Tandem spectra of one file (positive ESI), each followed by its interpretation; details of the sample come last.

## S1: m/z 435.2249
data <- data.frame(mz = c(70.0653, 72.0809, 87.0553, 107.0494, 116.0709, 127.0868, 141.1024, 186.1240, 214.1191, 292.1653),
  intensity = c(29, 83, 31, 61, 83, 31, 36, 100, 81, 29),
  assignment = c("C4H8N+", "C4H10N+", "C3H7N2O+", "C7H7O+", "C5H10NO2+", "C6H11N2O+", "C7H13N2O+", "C8H16N3O2+", "C9H16N3O3+", "C15H22N3O3+"))
Call: Ion C21H31N4O6+, likely [M+H]+ of C21H30N4O6; structure open. Likely class: Carboxylic acids and derivatives. Estimated probability 0.97. Retention 4.2 min.

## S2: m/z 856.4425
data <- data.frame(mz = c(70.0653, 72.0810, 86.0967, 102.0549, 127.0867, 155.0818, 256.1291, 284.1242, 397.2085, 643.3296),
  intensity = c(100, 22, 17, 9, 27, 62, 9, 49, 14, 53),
  assignment = c("C4H8N+", "C4H10N+", "C5H12N+", "C4H8NO2+", "C6H11N2O+", "C7H11N2O2+", "C11H18N3O4+", "C12H18N3O5+", NA, NA))
Call: Ion C37H62N9O14+, likely [M+H]+ of C37H61N9O14; structure open. Estimated probability 0.95. Retention 3.9 min.

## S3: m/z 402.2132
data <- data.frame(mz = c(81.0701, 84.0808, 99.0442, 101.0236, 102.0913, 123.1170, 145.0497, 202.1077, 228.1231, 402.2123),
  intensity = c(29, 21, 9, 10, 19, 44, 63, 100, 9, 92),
  assignment = c("C6H9+", "C5H10N+", "C5H7O2+", "C4H5O3+", "C5H12NO+", "C9H15+", "C6H9O4+", "C9H16NO4+", "C11H18NO4+", "C19H32NO8+ (precursor)"))
Call: The ion is C19H32NO8+. Likely class: Carboxylic acids and derivatives. Estimated probability 0.98. Retention 3.5 min.

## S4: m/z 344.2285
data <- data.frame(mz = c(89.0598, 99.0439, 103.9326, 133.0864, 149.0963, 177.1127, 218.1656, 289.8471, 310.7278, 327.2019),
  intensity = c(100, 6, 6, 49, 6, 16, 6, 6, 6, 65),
  assignment = c("C4H9O2+ from *CCOCCO", "C5H7O2+", NA, "C6H13O3+ from *CCOCCOCCO", "C10H13O+", "C8H17O4+ from *CCOCCOCCOCCO", NA, NA, NA, "C14H31O8+ loss of NH3"))
Call: C14H30O8, seen as [M+NH4]+; assigned to heptaethylene glycol, OCCOCCOCCOCCOCCOCCOCCO. Likely class: Organooxygen compounds. Estimated probability 0.93. Retention 3.8 min.
Possible structures for C14H30O8 [M+NH4]+ (probability): heptaethylene glycol, OCCOCCOCCOCCOCCOCCOCCO 93%; not listed 7%

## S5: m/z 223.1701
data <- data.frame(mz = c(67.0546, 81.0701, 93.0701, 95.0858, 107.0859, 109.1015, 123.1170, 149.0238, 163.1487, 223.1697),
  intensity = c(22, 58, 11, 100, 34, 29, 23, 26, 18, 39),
  assignment = c("C5H7+", "C6H9+", "C7H9+", "C7H11+", "C8H11+", "C8H13+", "C9H15+", NA, "C12H19+ loss of C2H4O2", "C14H23O2+ (precursor)"))
Call: The ion is C14H23O2+. Estimated probability 1.00. Retention 4.1 min.

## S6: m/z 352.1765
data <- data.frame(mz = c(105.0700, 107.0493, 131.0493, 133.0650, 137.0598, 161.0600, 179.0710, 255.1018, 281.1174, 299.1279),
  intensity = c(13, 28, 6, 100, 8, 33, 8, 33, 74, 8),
  assignment = c("C8H9+", "C7H7O+", "C9H7O+", "C9H9O+", "C8H9O2+", "C10H9O2+", "C10H11O3+", "C16H15O3+ loss of C2H11NO3", "C18H17O3+ loss of H9NO3", "C18H19O4+ loss of 2 H2O + NH3"))
Call: Ion formula probably C18H26NO6+. Estimated probability 0.86. Retention 4.0 min.

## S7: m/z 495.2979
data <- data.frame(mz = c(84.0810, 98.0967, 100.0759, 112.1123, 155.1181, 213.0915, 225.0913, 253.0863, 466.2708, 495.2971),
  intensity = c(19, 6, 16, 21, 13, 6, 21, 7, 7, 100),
  assignment = c("C5H10N+", "C6H12N+", "C5H10NO+", "C7H14N+", "C8H15N2O+", "C14H13O2+", "C15H13O2+", "C16H13O3+", "C27H36N3O4+ loss of CH3N", "C28H39N4O4+ (precursor)"))
Call: Ion C28H39N4O4+, likely [M+H]+ of C28H38N4O4; structure open. Likely class: Macrolactams. Estimated probability 0.97. Retention 3.9 min.
Possible structures for C28H38N4O4 [M+H]+ (probability): O=C1CC2NCCCNCCCCN(CCCN1)C(=O)CCc1ccc(O)c(c1)Oc1ccc2cc1 (in silico) 17%; O=C1CC2NCCCNCCCCN(CCCN1)C(=O)C(Cc1ccc(O)cc1)c1cc2ccc1O (in silico) 3%; not listed 80%

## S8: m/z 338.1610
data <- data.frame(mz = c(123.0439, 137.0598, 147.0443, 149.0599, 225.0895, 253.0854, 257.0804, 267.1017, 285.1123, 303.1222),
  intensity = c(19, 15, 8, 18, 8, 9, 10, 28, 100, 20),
  assignment = c("C7H7O2+", "C8H9O2+", "C9H7O2+", "C9H9O2+", NA, "C16H13O3+ loss of CH11NO3", "C15H13O4+ loss of C2H11NO2", "C17H15O3+ loss of H9NO3", "C17H17O4+ loss of 2 H2O + NH3", "C17H19O5+ loss of H2O + NH3"))
Call: The ion is C17H24NO6+. Estimated probability 0.99. Retention 3.8 min.

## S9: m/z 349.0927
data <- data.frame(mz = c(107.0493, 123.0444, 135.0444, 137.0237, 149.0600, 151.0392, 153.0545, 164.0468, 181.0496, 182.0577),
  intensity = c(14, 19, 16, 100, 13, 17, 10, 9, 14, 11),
  assignment = c("C7H7O+", "C7H7O2+", "C8H7O2+", "C7H5O3+", "C9H9O2+", "C8H7O3+", "C8H9O3+", NA, "C9H9O4+", "C9H10O4+•"))
Call: Ion C17H17O8+, likely [M+H]+ of C17H16O8; structure open. Estimated probability 0.96. Retention 4.0 min.
Possible structures for C17H16O8 [M+H]+ (probability): COc1cc(C(=O)O)ccc1OC(CO)C(=O)c1ccc(O)c(O)c1 (in silico) 10%; crassifogenin C, O=C(c1ccc(O)c(O)c1)C(O)CC1(c2ccc(O)c(O)c2)OC1O 5%; not listed 85%

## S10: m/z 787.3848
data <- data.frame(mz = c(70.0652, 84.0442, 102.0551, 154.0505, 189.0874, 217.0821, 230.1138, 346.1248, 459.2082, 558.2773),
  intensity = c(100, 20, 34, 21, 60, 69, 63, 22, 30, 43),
  assignment = c("C4H8N+", "C4H6NO+", "C4H8NO2+", "C7H8NO3+", "C7H13N2O4+", "C8H13N2O5+", "C9H16N3O4+", NA, NA, NA))
Call: Ion C33H55N8O14+, likely [M+H]+ of C33H54N8O14; structure open. Likely class: Carboxylic acids and derivatives. Estimated probability 0.91. Retention 3.7 min.
Possible structures for C33H54N8O14 [M+H]+ (probability): CCC(C)C(NC(=O)C(CCC(=O)O)NC(=O)C(CCC(=O)O)NC(=O)C(N)CO)C(=O)NC(C(=O)N1CCCC1C(=O)NC(CC(N)=O)C(=O)O)C(C)C (in silico) 11%; not listed 89%

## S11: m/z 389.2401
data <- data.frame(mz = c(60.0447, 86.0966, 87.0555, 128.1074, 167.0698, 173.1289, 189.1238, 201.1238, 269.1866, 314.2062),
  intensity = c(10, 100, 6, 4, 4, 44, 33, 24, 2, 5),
  assignment = c("C2H6NO+", "C5H12N+", "C3H7N2O+", NA, NA, "C8H17N2O2+", "C8H17N2O3+", "C9H17N2O3+", NA, NA))
Call: Ion C17H33N4O6+, likely [M+H]+ of C17H32N4O6; structure open. Likely class: Polypeptides. Estimated probability 0.98. Retention 4.0 min.
Possible structures for C17H32N4O6 [M+H]+ (probability): CC(C)CC(NC(=O)C(N)CO)C(=O)NC(CC(C)C)C(=O)NCC(=O)O (in silico) 12%; CCC(C)C(NC(=O)C(N)CO)C(=O)NC(CC(C)C)C(=O)NCC(=O)O (in silico) 3%; not listed 85%

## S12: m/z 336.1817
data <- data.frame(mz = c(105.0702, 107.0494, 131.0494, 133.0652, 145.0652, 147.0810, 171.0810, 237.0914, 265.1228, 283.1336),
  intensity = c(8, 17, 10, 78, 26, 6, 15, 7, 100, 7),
  assignment = c("C8H9+", "C7H7O+", "C9H7O+", "C9H9O+", "C10H9O+", "C10H11O+", "C12H11O+", "C16H13O2+ loss of C2H13NO3", "C18H17O2+ loss of H9NO3", "C18H19O3+ loss of 2 H2O + NH3"))
Call: Ion C18H26NO5+, likely [M+NH4]+ of C18H22O5; structure open. Estimated probability 0.97. Retention 4.1 min.

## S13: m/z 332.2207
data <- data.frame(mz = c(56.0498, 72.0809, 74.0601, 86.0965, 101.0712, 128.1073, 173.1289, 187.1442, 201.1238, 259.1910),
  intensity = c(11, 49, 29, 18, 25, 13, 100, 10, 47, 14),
  assignment = c("C3H6N+", "C4H10N+", "C3H8NO+", "C5H12N+", "C4H9N2O+", "C7H14NO+", "C8H17N2O2+", "C9H19N2O2+", "C9H17N2O3+", "C14H27O4+ loss of CH3N3O"))
Call: Ion C15H30N3O5+, likely [M+H]+ of C15H29N3O5; structure open. Estimated probability 0.98. Retention 3.7 min.
Possible structures for C15H29N3O5 [M+H]+ (probability): Thr-Val-Ile, CCC(C)C(NC(=O)C(NC(=O)C(N)C(C)O)C(C)C)C(=O)O 21%; Thr-Val-Leu, CC(C)CC(NC(=O)C(NC(=O)C(N)C(C)O)C(C)C)C(=O)O 17%; not listed 62%

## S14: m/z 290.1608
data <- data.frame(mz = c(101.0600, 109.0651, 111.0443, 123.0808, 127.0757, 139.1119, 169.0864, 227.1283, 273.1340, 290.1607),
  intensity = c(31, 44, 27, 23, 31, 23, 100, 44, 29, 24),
  assignment = c("C5H9O2+", "C7H9O+", "C6H7O2+", "C8H11O+", "C7H11O2+", "C9H15O+", "C9H13O3+", "C12H19O4+ loss of CH5NO2", "C13H21O6+ loss of NH3", "C13H24NO6+ (precursor)"))
Call: The ion is C13H24NO6+. Estimated probability 0.99. Retention 4.1 min.

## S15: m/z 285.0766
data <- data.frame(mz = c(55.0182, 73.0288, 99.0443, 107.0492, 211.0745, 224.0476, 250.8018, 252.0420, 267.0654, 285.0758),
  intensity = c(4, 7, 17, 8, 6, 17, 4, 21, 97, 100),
  assignment = c("C3H3O+", "C3H5O2+", "C5H7O2+", "C7H7O+", NA, "C14H8O3+•", NA, "C15H8O4+•", "C16H11O4+ loss of H2O", "C16H13O5+ (precursor)"))
Call: Ion C16H13O5+, likely [M+H]+ of C16H12O5; structure open. Estimated probability 0.88. Retention 3.6 min.

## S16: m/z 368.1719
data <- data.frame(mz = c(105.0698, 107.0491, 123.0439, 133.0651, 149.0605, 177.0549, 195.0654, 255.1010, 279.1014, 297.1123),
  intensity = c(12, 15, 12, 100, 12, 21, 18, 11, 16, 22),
  assignment = c("C8H9+", "C7H7O+", "C7H7O2+", "C9H9O+", "C9H9O2+", "C10H9O3+", "C10H11O4+", "C16H15O3+", "C18H15O3+ loss of H11NO4", "C18H17O4+ loss of H9NO3"))
Call: Ion C18H26NO7+, likely [M+NH4]+ of C18H22O7; structure open. Estimated probability 0.97. Retention 3.6 min.
Possible structures for C18H22O7 [M+NH4]+ (probability): Oc1ccc(C(O)C(O)COCC(O)C(O)c2ccc(O)cc2)cc1 21%; OCC(O)C(O)c1ccc(OC(CO)C(O)c2ccccc2)c(O)c1 (in silico) 3%; not listed 76%

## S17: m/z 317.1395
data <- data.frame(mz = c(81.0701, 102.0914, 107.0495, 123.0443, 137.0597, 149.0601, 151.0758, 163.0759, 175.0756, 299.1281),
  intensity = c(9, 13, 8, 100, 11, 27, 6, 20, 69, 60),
  assignment = c("C6H9+", NA, "C7H7O+", "C7H7O2+", "C8H9O2+", "C9H9O2+", "C9H11O2+", "C10H11O2+", "C11H11O2+", "C18H19O4+ loss of H2O"))
Call: The ion is C18H21O5+. Estimated probability 1.00. Retention 3.7 min.

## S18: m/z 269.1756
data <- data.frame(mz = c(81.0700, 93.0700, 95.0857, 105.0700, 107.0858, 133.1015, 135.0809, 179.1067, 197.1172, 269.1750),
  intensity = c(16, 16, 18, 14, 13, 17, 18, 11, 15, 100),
  assignment = c("C6H9+", "C7H9+", "C7H11+", "C8H9+", "C8H11+", "C10H13+", "C9H11O+", NA, NA, "C15H25O4+ (precursor)"))
Call: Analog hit: FA 18:2;O3 | [M+H-H2O]+ | delta -42.0470 | -C3H6. (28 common, 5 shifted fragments) That gives C15H25O4+. The formula is firmer than the structure. Retention 4.2 min.

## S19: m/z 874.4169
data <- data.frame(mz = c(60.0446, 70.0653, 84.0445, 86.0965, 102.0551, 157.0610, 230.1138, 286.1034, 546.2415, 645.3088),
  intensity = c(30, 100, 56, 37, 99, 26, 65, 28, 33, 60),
  assignment = c("C2H6NO+", "C4H8N+", "C4H6NO+", "C5H12N+", "C4H8NO2+", "C6H9N2O3+", "C9H16N3O4+", "C11H16N3O6+", NA, NA))
Call: Ion C36H60N9O16+, likely [M+H]+ of C36H59N9O16; structure open. Likely class: Carboxylic acids and derivatives. Estimated probability 0.92. Retention 3.7 min.

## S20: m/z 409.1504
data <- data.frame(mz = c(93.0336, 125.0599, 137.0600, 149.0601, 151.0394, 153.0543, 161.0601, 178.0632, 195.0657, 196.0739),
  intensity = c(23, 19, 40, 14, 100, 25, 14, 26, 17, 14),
  assignment = c("C6H5O+", "C7H9O2+", "C8H9O2+", "C9H9O2+", "C8H7O3+", "C8H9O3+", "C10H9O2+", "C10H10O3+•", "C10H11O4+", "C10H12O4+•"))
Call: Ion C20H25O9+, likely [M+H]+ of C20H24O9; structure open. Estimated probability 0.99. Retention 3.7 min.
Possible structures for C20H24O9 [M+H]+ (probability): COc1cc(C(=O)C(CO)Oc2ccc(C(O)C(O)CO)cc2OC)ccc1O (in silico) 14%; not listed 86%

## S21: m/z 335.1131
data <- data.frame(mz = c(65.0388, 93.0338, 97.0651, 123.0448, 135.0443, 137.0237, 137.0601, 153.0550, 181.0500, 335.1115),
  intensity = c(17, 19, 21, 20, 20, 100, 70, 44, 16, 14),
  assignment = c("C5H5+", "C6H5O+", "C6H9O+", "C7H7O2+", "C8H7O2+", "C7H5O3+", "C8H9O2+", "C8H9O3+", "C9H9O4+", "C17H19O7+ (precursor)"))
Call: Ion C17H19O7+, likely [M+H]+ of C17H18O7; structure open. Estimated probability 0.82. Retention 4.0 min.
Possible structures for C17H18O7 [M+H]+ (probability): COc1cc(CO)ccc1OC(CO)C(=O)c1ccc(O)c(O)c1 (in silico) 19%; not listed 81%

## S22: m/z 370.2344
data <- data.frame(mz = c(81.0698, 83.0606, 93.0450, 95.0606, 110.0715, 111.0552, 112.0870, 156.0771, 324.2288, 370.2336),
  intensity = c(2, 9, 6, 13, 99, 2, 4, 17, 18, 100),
  assignment = c(NA, "C4H7N2+", "C5H5N2+", "C5H7N2+", "C5H8N3+", NA, "C5H10N3+", "C6H10N3O2+", "C17H30N3O3+ loss of CH2O2", "C18H32N3O5+ (precursor)"))
Call: Ion formula probably C18H32N3O5+. Likely class: Carboxylic acids and derivatives. Estimated probability 0.84. Retention 3.8 min.

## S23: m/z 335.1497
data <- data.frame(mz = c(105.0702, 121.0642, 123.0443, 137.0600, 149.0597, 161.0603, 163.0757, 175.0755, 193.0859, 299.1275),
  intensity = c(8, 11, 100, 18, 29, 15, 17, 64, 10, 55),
  assignment = c("C8H9+", "C8H9O+", "C7H7O2+", "C8H9O2+", "C9H9O2+", "C10H9O2+", "C10H11O2+", "C11H11O2+", "C11H13O3+", "C18H19O4+ loss of 2 H2O"))
Call: Ion C18H23O6+, likely [M+H]+ of C18H22O6; structure open. Estimated probability 0.91. Retention 3.7 min.

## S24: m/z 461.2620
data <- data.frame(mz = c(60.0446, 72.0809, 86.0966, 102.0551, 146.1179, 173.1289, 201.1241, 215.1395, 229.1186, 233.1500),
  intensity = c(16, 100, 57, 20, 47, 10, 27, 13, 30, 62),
  assignment = c("C2H6NO+", "C4H10N+", "C5H12N+", "C4H8NO2+", "C7H16NO2+", "C8H17N2O2+", "C9H17N2O3+", "C10H19N2O3+", "C10H17N2O4+", "C10H21N2O4+"))
Call: Ion C20H37N4O8+, likely [M+H]+ of C20H36N4O8; structure open. Estimated probability 0.94. Retention 4.1 min.

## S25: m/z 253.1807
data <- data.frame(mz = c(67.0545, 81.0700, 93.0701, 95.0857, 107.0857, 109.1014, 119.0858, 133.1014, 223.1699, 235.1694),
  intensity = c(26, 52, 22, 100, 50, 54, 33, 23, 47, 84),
  assignment = c("C5H7+", "C6H9+", "C7H9+", "C7H11+", "C8H11+", "C8H13+", "C9H11+", "C10H13+", "C14H23O2+ loss of CH2O", "C15H23O2+ loss of H2O"))
Call: Ion C15H25O3+, likely [M+H]+ of C15H24O3; structure open. Estimated probability 0.87. Retention 4.1 min.

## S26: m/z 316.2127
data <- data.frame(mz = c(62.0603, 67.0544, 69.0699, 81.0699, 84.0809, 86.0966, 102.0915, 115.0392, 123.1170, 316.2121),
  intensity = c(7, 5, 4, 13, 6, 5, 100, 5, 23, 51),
  assignment = c("C2H8NO+", "C5H7+", "C5H9+", "C6H9+", "C5H10N+", "C5H12N+", "C5H12NO+", "C5H7O3+", "C9H15+", "C16H30NO5+ (precursor)"))
Call: Ion C16H30NO5+, likely [M+H]+ of C16H29NO5; structure open. Likely class: Fatty Acyls. Estimated probability 0.95. Retention 3.7 min.
Possible structures for C16H29NO5 [M+H]+ (probability): COC(=O)CCC(=O)OCCN1C(C)(C)CC(O)CC1(C)C 10%; CC1(C)CC(OC(=O)CCCC(=O)O)CC(C)(C)N1CCO (in silico) 4%; COC(=O)CCC(=O)OC1CC(C)(C)N(CCO)C(C)(C)C1 (in silico) 4%; not listed 82%

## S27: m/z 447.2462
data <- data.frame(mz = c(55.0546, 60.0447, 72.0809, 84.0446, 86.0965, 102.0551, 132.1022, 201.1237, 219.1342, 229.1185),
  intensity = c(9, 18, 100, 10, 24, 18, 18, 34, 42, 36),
  assignment = c("C4H7+", "C2H6NO+", "C4H10N+", "C4H6NO+", "C5H12N+", "C4H8NO2+", "C6H14NO2+", "C9H17N2O3+", "C9H19N2O4+", "C10H17N2O4+"))
Call: Ion C19H35N4O8+, likely [M+H]+ of C19H34N4O8; structure open. Estimated probability 1.00. Retention 3.6 min.
Possible structures for C19H34N4O8 [M+H]+ (probability): CC(C)CC(NC(=O)C(CO)NC(=O)C(CCC(=O)O)NC(=O)C(N)C(C)C)C(=O)O (in silico) 19%; not listed 81%

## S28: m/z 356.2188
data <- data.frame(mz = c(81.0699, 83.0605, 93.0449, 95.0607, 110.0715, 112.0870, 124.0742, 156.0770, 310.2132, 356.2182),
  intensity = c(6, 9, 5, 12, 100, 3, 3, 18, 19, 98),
  assignment = c("C6H9+", "C4H7N2+", "C5H5N2+", "C5H7N2+", "C5H8N3+", NA, NA, "C6H10N3O2+", "C16H28N3O3+ loss of CH2O2", "C17H30N3O5+ (precursor)"))
Call: Ion C17H30N3O5+, likely [M+H]+ of C17H29N3O5; structure open. Likely class: Carboxylic acids and derivatives. Estimated probability 0.87. Retention 3.5 min.

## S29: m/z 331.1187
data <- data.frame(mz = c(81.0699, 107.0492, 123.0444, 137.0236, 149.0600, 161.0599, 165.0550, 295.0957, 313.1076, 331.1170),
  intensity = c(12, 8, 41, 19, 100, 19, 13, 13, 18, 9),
  assignment = c("C6H9+", "C7H7O+", "C7H7O2+", "C7H5O3+", "C9H9O2+", "C10H9O2+", "C9H9O3+", "C18H15O4+ loss of 2 H2O", "C18H17O5+ loss of H2O", "C18H19O6+ (precursor)"))
Call: The ion is C18H19O6+. Likely class: Furanoid lignans. Estimated probability 1.00. Retention 4.2 min.

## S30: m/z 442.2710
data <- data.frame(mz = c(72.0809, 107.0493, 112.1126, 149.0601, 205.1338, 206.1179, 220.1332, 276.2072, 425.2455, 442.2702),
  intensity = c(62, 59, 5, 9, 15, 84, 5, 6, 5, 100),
  assignment = c("C4H10N+", "C7H7O+", "C7H14N+", "C9H9O2+", "C12H17N2O+", "C12H16NO2+", "C13H18NO2+", "C16H26N3O+", "C25H33N2O4+ loss of NH3", "C25H36N3O4+ (precursor)"))
Call: Ion C25H36N3O4+, likely [M+H]+ of C25H35N3O4; structure open. Likely class: Phenols. Estimated probability 0.98. Retention 3.9 min.
Possible structures for C25H35N3O4 [M+H]+ (probability): NCCCCN(CCCNC(=O)CCc1ccc(O)cc1)C(=O)CCc1ccc(O)cc1 (in silico) 17%; O=C(CCc1ccc(O)cc1)NCCCCNCCCNC(=O)CCc1ccc(O)cc1 (in silico) 3%; not listed 80%

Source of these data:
Organism: Mus musculus
Mass spectrometer: Q Exactive
Study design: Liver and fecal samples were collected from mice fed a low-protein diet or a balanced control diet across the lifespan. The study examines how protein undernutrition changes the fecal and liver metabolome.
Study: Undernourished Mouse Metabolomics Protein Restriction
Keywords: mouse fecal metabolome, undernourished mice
